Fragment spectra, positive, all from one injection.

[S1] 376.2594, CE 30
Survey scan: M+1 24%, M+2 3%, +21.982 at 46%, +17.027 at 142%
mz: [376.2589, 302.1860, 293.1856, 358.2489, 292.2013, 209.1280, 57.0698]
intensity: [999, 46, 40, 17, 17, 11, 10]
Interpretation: Composition C21H34N3O3+; not identified further. Estimated probability 0.93. Eluted at 310 s.

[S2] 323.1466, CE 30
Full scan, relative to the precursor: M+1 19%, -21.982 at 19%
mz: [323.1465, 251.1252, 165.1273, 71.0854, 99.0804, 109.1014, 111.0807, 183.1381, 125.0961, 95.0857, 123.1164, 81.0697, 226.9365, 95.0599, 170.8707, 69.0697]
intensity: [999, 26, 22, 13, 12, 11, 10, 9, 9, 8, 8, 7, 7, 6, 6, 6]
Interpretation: C15H24NaO6+; most likely C15H24O6 as [M+Na]+. No structure assigned. This ion alone may not settle the call. Estimated probability 0.91. Eluted at 312 s.

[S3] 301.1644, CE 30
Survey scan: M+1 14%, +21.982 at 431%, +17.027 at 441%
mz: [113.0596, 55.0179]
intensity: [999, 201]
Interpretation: Main product ions: 113.0596 C6H9O2+, 55.0179 C3H3O+. C15H25O6+; most likely C15H24O6 as [M+H]+. No structure assigned. Estimated probability 0.84. Eluted at 314 s.
Possible structures for C15H24O6 [M+H]+ (probability): 2-[2-(2-prop-2-enoyloxypropoxy)propoxy]propyl prop-2-enoate, C=CC(=O)OCC(C)OCC(C)OCC(C)OC(=O)C=C 33% | C=CC(=O)OCC(C)OCC(C)OC(C)COC(=O)C=C 12% | C=CC(=O)OC(C)COCC(C)OCC(C)OC(=O)C=C 10% | 3-[3-(3-prop-2-enoyloxypropoxy)propoxy]propyl prop-2-enoate, C=CC(=O)OCCCOCCCOCCCOC(=O)C=C 3% | something else 42%

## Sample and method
Organism or sample type: Lacticaseibacillus casei
MS platform: Thermo Orbitrap Exploris 120
Material: bacterial cells
Treatment: hydrogen peroxide oxidative stress
Method: positive ion mode, reversed phase
Medium: MRS
Time: 2 hours
Dose: 1.5 mM
Genotype: wild type
Title: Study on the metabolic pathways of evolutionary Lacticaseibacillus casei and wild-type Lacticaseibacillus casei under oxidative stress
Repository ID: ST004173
